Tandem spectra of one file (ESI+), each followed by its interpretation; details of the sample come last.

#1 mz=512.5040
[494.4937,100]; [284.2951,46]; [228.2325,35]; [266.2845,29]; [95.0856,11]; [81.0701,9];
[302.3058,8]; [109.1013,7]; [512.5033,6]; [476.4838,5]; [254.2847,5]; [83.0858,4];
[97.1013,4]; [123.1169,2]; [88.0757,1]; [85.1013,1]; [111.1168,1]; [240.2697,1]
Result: Likely formula C32H65NO3 ([M+H]+, ion C32H66NO3+). Class: Sphingolipids. Elutes at 12.1 min.
Fragment ions: 81.0701 C6H9+; 95.0856 C7H11+; 109.1013 C8H13+; 228.2325 C14H30NO+; 254.2847 C17H36N+; 266.2845 C18H36N+; 284.2951 C18H38NO+; 302.3058 C18H40NO2+; 476.4838 C32H62NO+; 494.4937 C32H64NO2+; 512.5033 precursor

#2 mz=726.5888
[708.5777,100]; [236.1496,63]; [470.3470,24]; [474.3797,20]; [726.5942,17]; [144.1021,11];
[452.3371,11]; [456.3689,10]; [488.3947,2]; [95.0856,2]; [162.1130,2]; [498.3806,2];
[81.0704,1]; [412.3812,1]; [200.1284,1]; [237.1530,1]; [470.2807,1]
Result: Tentative composition C42H80NO8+. Elutes at 12.2 min.
Fragment ions: 144.1021 C7H14NO2+; 236.1496 C10H22NO5+; 452.3371 C26H46NO5+; 456.3689 C26H50NO5+; 470.3470 C26H48NO6+; 474.3797 C26H52NO6+; 708.5777 C42H78NO7+; 726.5942 precursor

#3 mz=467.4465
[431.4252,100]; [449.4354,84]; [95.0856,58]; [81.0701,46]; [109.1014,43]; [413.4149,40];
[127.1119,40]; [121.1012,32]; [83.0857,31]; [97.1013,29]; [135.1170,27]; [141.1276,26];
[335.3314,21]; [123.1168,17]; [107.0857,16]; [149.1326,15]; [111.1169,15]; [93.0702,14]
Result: Likely formula C30H58O3 ([M+H]+, ion C30H59O3+). Class: Fatty Acyls. Elutes at 11.1 min.
Fragment ions: 81.0701 C6H9+; 83.0857 C6H11+; 93.0702 C7H9+; 95.0856 C7H11+; 97.1013 C7H13+; 107.0857 C8H11+; 109.1014 C8H13+; 111.1169 C8H15+; 121.1012 C9H13+; 123.1168 C9H15+; 127.1119 C8H15O+; 135.1170 C10H15+; 141.1276 C9H17O+; 149.1326 C11H17+; 335.3314 C23H43O+; 413.4149 C30H53+; 431.4252 C30H55O+; 449.4354 C30H57O2+

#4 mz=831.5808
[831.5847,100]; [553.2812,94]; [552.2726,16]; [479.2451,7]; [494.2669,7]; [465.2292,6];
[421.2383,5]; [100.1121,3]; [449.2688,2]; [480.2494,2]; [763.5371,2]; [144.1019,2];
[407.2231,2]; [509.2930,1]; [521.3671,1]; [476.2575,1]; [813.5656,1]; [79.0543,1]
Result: Unknown. Elutes at 11.6 min.

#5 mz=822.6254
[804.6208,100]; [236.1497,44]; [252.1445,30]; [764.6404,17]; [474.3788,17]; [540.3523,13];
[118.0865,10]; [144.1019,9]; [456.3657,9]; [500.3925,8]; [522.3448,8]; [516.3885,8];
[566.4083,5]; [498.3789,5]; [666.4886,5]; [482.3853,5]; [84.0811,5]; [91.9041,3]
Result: [M+H]+ of DGTS 41:8, C51H83NO7 (rule-based lipid annotation). Only the total of carbons and double bonds is known. Elutes at 12.1 min.
Fragment ions: 84.0811 C5H10N+; 118.0865 C5H12NO2+; 144.1019 C7H14NO2+; 236.1497 C10H22NO5+; 252.1445 C10H22NO6+; 474.3788 C26H52NO6+; 482.3853 C28H52NO5+; 498.3789 C28H52NO6+; 516.3885 C28H54NO7+; 522.3448 C29H48NO7+

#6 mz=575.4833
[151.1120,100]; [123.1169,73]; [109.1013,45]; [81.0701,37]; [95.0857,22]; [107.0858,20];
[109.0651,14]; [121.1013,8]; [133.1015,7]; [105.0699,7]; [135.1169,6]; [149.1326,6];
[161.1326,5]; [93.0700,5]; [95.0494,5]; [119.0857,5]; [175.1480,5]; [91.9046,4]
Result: Level 4: C40H63O2+. Elutes at 12.0 min.
Fragment ions: 81.0701 C6H9+; 93.0700 C7H9+; 95.0494 C6H7O+; 95.0857 C7H11+; 105.0699 C8H9+; 107.0858 C8H11+; 109.0651 C7H9O+; 109.1013 C8H13+; 119.0857 C9H11+; 121.1013 C9H13+; 123.1169 C9H15+; 133.1015 C10H13+; 135.1169 C10H15+; 149.1326 C11H17+; 151.1120 C10H15O+; 161.1326 C12H17+; 175.1480 C13H19+

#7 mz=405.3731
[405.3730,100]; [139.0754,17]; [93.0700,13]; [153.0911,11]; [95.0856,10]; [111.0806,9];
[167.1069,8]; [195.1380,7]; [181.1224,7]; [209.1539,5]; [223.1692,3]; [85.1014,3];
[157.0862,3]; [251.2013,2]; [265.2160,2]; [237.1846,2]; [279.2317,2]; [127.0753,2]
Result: Precursor ion composition C27H49O2+; no structure assigned. Elutes at 11.7 min.
Fragment ions: 85.1014 C6H13+; 93.0700 C7H9+; 95.0856 C7H11+; 111.0806 C7H11O+; 127.0753 C7H11O2+; 139.0754 C8H11O2+; 153.0911 C9H13O2+; 167.1069 C10H15O2+; 181.1224 C11H17O2+; 195.1380 C12H19O2+; 209.1539 C13H21O2+; 223.1692 C14H23O2+; 237.1846 C15H25O2+; 251.2013 C16H27O2+; 265.2160 C17H29O2+; 279.2317 C18H31O2+; 405.3730 precursor

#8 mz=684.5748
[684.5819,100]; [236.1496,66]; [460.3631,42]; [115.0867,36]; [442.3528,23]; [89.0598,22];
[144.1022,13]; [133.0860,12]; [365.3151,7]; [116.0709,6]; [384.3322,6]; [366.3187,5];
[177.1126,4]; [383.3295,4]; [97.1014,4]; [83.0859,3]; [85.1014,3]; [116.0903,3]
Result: DGTS 30:0, C40H77NO7, [M+H]+; DGTS or DGTA betaine lipid by its class-specific fragments. Elutes at 10.9 min.
Fragment ions: 83.0859 C6H11+; 85.1014 C6H13+; 97.1014 C7H13+; 116.0709 C5H10NO2+; 144.1022 C7H14NO2+; 236.1496 C10H22NO5+; 442.3528 C25H48NO5+; 460.3631 C25H50NO6+; 684.5819 precursor

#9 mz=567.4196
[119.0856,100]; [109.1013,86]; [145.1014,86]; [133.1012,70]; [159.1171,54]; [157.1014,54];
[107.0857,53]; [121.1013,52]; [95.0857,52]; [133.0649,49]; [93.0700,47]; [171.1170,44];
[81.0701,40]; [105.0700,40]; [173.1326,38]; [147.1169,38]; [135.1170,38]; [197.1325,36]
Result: Ion formula C40H55O2+; adduct and structure open. Class: Prenol lipids. Elutes at 11.0 min.
Fragment ions: 81.0701 C6H9+; 93.0700 C7H9+; 95.0857 C7H11+; 105.0700 C8H9+; 107.0857 C8H11+; 109.1013 C8H13+; 119.0856 C9H11+; 121.1013 C9H13+; 133.0649 C9H9O+; 133.1012 C10H13+; 135.1170 C10H15+; 145.1014 C11H13+; 147.1169 C11H15+; 157.1014 C12H13+; 159.1171 C12H15+; 171.1170 C13H15+; 173.1326 C13H17+; 197.1325 C15H17+

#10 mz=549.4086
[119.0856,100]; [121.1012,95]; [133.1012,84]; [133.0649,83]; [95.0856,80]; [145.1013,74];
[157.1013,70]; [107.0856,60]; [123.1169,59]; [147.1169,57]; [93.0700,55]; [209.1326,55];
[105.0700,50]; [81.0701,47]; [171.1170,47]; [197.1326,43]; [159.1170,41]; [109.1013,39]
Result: Tentative composition C40H53O+. Class: Prenol lipids. Elutes at 10.9 min.
Fragment ions: 81.0701 C6H9+; 93.0700 C7H9+; 95.0856 C7H11+; 105.0700 C8H9+; 107.0856 C8H11+; 109.1013 C8H13+; 119.0856 C9H11+; 121.1012 C9H13+; 123.1169 C9H15+; 133.0649 C9H9O+; 133.1012 C10H13+; 145.1013 C11H13+; 147.1169 C11H15+; 157.1013 C12H13+; 159.1170 C12H15+; 171.1170 C13H15+; 197.1326 C15H17+; 209.1326 C16H17+

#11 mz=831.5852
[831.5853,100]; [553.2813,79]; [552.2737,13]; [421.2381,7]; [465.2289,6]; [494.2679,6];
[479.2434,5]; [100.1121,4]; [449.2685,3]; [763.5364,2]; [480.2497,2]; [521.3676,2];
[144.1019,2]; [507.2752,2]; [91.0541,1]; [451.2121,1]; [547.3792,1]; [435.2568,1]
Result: No annotation. Elutes at 11.7 min.

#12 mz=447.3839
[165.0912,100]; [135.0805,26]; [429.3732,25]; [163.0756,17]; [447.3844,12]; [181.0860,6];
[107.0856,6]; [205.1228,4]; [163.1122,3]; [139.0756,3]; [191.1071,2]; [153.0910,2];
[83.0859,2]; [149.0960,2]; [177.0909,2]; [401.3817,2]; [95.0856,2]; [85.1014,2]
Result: Ion formula C29H51O3+; adduct and structure open. Class: Prenol lipids. Elutes at 11.8 min.
Fragment ions: 107.0856 C8H11+; 135.0805 C9H11O+; 163.0756 C10H11O2+; 165.0912 C10H13O2+; 181.0860 C10H13O3+; 429.3732 C29H49O2+; 447.3844 precursor

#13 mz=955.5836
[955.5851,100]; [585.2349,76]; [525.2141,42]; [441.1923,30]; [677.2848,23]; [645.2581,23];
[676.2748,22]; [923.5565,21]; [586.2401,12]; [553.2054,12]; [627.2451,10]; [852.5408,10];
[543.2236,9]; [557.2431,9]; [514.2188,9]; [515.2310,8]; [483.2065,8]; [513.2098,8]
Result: Unknown. Elutes at 12.2 min.

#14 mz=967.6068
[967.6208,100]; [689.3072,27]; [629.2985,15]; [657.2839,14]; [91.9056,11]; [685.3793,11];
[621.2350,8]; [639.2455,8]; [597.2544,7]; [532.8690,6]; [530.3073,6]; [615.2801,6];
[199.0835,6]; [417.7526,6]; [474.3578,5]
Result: Not annotated. Elutes at 12.1 min.

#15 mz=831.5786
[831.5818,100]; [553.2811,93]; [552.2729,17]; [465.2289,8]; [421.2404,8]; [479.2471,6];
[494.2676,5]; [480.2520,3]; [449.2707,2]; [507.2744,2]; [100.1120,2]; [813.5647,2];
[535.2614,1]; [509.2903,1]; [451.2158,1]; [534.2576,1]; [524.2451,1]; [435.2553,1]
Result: Unknown. Elutes at 11.6 min.

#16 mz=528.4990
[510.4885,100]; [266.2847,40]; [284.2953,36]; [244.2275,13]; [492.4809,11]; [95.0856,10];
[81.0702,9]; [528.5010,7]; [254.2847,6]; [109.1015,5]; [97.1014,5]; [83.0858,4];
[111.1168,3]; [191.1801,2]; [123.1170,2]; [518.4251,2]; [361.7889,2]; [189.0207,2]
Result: Likely formula C32H65NO4 ([M+H]+, ion C32H66NO4+). Class: Sphingolipids. Elutes at 11.4 min.
Fragment ions: 81.0702 C6H9+; 83.0858 C6H11+; 95.0856 C7H11+; 97.1014 C7H13+; 109.1015 C8H13+; 244.2275 C14H30NO2+; 254.2847 C17H36N+; 266.2847 C18H36N+; 284.2953 C18H38NO+; 510.4885 C32H64NO3+; 528.5010 precursor

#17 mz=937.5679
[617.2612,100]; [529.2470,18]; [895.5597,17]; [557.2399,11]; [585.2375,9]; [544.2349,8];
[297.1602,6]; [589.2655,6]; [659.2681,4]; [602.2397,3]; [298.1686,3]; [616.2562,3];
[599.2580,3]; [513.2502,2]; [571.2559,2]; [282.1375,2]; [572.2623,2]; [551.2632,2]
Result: Unassigned. Elutes at 11.6 min.

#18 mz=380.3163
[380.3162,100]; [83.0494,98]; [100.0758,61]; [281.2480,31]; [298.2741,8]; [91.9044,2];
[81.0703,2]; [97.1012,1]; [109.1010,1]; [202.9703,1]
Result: Ion formula C23H42NO3+; adduct and structure open. Elutes at 11.0 min.
Fragment ions: 83.0494 C5H7O+; 100.0758 C5H10NO+; 281.2480 C18H33O2+; 298.2741 C18H36NO2+; 380.3162 precursor

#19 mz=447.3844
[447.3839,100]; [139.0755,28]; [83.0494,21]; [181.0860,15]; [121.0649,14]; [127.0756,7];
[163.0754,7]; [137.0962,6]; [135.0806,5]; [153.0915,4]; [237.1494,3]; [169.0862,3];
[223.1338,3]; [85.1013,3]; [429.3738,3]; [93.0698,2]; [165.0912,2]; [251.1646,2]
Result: Ion formula C29H51O3+; adduct and structure open. Elutes at 11.1 min.
Fragment ions: 83.0494 C5H7O+; 85.1013 C6H13+; 93.0698 C7H9+; 121.0649 C8H9O+; 127.0756 C7H11O2+; 135.0806 C9H11O+; 137.0962 C9H13O+; 139.0755 C8H11O2+; 153.0915 C9H13O2+; 163.0754 C10H11O2+; 165.0912 C10H13O2+; 169.0862 C9H13O3+; 181.0860 C10H13O3+; 223.1338 C13H19O3+; 237.1494 C14H21O3+; 251.1646 C15H23O3+; 429.3738 C29H49O2+; 447.3839 precursor

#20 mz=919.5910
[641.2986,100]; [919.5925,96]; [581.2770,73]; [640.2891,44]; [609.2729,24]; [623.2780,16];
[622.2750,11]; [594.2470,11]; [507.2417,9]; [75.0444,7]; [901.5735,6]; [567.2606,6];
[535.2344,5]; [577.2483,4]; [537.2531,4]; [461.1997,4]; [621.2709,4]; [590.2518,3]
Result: Unknown. Elutes at 12.2 min.

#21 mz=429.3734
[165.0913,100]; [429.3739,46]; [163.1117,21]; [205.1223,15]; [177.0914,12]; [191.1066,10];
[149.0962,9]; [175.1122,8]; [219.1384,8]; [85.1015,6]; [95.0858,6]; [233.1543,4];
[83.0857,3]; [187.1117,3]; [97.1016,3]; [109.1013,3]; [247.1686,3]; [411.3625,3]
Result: Ion formula C29H49O2+; adduct and structure open. Class: Prenol lipids. Elutes at 11.8 min.
Fragment ions: 85.1015 C6H13+; 95.0858 C7H11+; 149.0962 C10H13O+; 163.1117 C11H15O+; 165.0913 C10H13O2+; 175.1122 C12H15O+; 177.0914 C11H13O2+; 191.1066 C12H15O2+; 205.1223 C13H17O2+; 219.1384 C14H19O2+; 429.3739 precursor

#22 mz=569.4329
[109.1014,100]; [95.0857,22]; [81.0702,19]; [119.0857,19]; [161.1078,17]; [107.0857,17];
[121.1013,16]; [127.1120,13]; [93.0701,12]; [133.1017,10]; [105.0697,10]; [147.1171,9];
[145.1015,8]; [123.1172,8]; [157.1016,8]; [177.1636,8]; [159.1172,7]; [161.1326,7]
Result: Likely formula C40H56O2 ([M+H]+, ion C40H57O2+). Class: Prenol lipids. Elutes at 11.4 min.
Structure candidates for C40H56O2 [M+H]+, most likely first: 30% Zeaxanthin, CC(C=CC=C(C)C=CC1=C(C)CC(O)CC1(C)C)=CC=CC=C(C)C=CC=C(C)C=CC1=C(C)CC(O)CC1(C)C; 5% CC(C=CC=C(C)C=CC1=C(C)CCCC1(C)C)=CC=CC=C(C)C=CC=C(C)C1=CC2C(C)(C)CC(O)CC2(C)O1; 4% Cryptocapsin, CC(C=CC=C(C)C=CC(=O)C1(C)CC(O)CC1(C)C)=CC=CC=C(C)C=CC=C(C)C=CC1=C(C)CCCC1(C)C; 61% none of these
Fragment ions: 81.0702 C6H9+; 93.0701 C7H9+; 95.0857 C7H11+; 105.0697 C8H9+; 107.0857 C8H11+; 109.1014 C8H13+; 119.0857 C9H11+; 121.1013 C9H13+; 123.1172 C9H15+; 127.1120 C8H15O+; 133.1017 C10H13+; 145.1015 C11H13+; 147.1171 C11H15+; 157.1016 C12H13+; 159.1172 C12H15+; 161.1326 C12H17+; 177.1636 C13H21+

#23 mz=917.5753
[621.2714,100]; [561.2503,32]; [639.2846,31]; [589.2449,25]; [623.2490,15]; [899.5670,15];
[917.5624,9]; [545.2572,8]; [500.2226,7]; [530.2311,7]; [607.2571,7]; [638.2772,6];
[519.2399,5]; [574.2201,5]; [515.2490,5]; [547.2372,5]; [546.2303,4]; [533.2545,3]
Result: Not annotated. Elutes at 11.6 min.

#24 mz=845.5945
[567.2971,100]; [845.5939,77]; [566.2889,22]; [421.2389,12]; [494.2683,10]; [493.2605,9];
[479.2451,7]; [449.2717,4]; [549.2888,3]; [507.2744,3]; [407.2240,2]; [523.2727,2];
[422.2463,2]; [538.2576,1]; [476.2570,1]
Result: Not annotated. Elutes at 12.0 min.

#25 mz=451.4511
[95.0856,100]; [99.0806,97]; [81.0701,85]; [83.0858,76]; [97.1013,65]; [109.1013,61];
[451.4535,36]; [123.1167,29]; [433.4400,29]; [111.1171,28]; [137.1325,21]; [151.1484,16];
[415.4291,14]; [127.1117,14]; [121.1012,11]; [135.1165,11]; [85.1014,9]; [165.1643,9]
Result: Ion formula C30H59O2+; adduct and structure open. Elutes at 11.2 min.
Fragment ions: 81.0701 C6H9+; 83.0858 C6H11+; 85.1014 C6H13+; 95.0856 C7H11+; 97.1013 C7H13+; 99.0806 C6H11O+; 109.1013 C8H13+; 111.1171 C8H15+; 121.1012 C9H13+; 123.1167 C9H15+; 127.1117 C8H15O+; 135.1165 C10H15+; 137.1325 C10H17+; 151.1484 C11H19+; 165.1643 C12H21+; 415.4291 C30H55+; 433.4400 C30H57O+; 451.4535 precursor

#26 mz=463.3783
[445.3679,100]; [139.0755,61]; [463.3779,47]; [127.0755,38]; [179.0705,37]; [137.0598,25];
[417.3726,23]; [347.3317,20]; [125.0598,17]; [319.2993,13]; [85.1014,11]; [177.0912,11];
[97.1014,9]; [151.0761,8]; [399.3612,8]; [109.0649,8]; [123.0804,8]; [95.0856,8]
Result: Ion formula C29H51O4+; adduct and structure open. Elutes at 10.9 min.
Fragment ions: 85.1014 C6H13+; 95.0856 C7H11+; 97.1014 C7H13+; 109.0649 C7H9O+; 123.0804 C8H11O+; 125.0598 C7H9O2+; 127.0755 C7H11O2+; 137.0598 C8H9O2+; 139.0755 C8H11O2+; 151.0761 C9H11O2+; 177.0912 C11H13O2+; 179.0705 C10H11O3+; 319.2993 C22H39O+; 347.3317 C24H43O+; 399.3612 C28H47O+; 417.3726 C28H49O2+; 445.3679 C29H49O3+; 463.3779 precursor

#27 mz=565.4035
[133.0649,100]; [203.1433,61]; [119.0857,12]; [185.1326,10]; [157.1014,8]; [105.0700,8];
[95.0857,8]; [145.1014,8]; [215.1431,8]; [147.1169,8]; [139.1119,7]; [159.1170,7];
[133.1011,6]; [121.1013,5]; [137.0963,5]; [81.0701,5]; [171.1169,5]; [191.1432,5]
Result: Putatively Canthaxanthin (Euglenanone) (C40H52O2, [M+H]+): CC(C=CC=C(C)C=CC1=C(C)C(=O)CCC1(C)C)=CC=CC=C(C)C=CC=C(C)C=CC1=C(C)C(=O)CCC1(C)C. (Prenol lipids). Elutes at 11.1 min.
Fragment ions: 81.0701 C6H9+; 95.0857 C7H11+; 105.0700 C8H9+; 119.0857 C9H11+; 121.1013 C9H13+; 133.0649 C9H9O+; 133.1011 C10H13+; 137.0963 C9H13O+ from *C1=C(C)C(=O)CCC1(C)C; 139.1119 C9H15O+ from *C1=C(C)C(=O)CCC1(C)C; 145.1014 C11H13+; 147.1169 C11H15+; 157.1014 C12H13+; 159.1170 C12H15+; 171.1169 C13H15+; 185.1326 C14H17+; 191.1432 C13H19O+; 203.1433 C14H19O+ from *C=C(C)C=CC1=C(C)C(=O)CCC1(C)C; 215.1431 C15H19O+

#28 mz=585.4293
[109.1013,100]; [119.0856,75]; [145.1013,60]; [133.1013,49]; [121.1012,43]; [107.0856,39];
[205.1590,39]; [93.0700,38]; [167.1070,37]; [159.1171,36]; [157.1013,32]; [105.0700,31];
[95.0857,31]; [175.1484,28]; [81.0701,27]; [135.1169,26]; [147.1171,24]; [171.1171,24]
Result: C40H56O3, [M+H]+: Antheraxanthin or an isomer (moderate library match). CC(C=CC=C(C)C=CC1=C(C)CC(O)CC1(C)C)=CC=CC=C(C)C=CC=C(C)C=CC12OC1(C)CC(O)CC2(C)C. Belongs to Lipids and lipid-like molecules > Prenol lipids. Elutes at 10.9 min.
Fragment ions: 93.0700 C7H9+; 95.0857 C7H11+; 105.0700 C8H9+; 107.0856 C8H11+; 109.1013 C8H13+; 119.0856 C9H11+; 121.1012 C9H13+; 133.1013 C10H13+; 135.1169 C10H15+; 145.1013 C11H13+; 147.1171 C11H15+; 157.1013 C12H13+; 159.1171 C12H15+; 171.1171 C13H15+; 175.1484 C13H19+

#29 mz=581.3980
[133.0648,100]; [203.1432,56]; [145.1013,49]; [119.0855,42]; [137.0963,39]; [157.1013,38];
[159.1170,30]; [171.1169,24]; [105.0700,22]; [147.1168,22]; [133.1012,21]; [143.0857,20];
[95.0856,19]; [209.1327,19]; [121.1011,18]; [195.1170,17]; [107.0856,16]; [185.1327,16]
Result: Likely formula C40H52O3 ([M+H]+, ion C40H53O3+). Class: Prenol lipids. Elutes at 11.0 min.
Structure candidates for C40H52O3 [M+H]+, most likely first: 15% Phoenicoxanthin, CC(C=CC=C(C)C=CC1=C(C)C(=O)CCC1(C)C)=CC=CC=C(C)C=CC=C(C)C=CC1=C(C)C(=O)C(O)CC1(C)C; 85% none of these
Fragment ions: 95.0856 C7H11+; 105.0700 C8H9+; 107.0856 C8H11+; 119.0855 C9H11+; 121.1011 C9H13+; 133.0648 C9H9O+; 133.1012 C10H13+; 137.0963 C9H13O+; 143.0857 C11H11+; 145.1013 C11H13+; 147.1168 C11H15+; 157.1013 C12H13+; 159.1170 C12H15+; 171.1169 C13H15+; 185.1327 C14H17+; 195.1170 C15H15+; 203.1432 C14H19O+; 209.1327 C16H17+

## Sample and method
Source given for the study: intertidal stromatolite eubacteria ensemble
Instrument: Q Exactive
Preparation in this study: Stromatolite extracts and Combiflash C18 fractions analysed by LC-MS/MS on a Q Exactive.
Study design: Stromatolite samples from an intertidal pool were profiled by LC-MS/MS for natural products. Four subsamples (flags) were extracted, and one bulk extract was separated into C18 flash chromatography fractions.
Setting: intertidal pool
Flag: 7
Material: stromatolite
Dataset: South African Stromatolites 03/18 Scoenmakerskop
Repository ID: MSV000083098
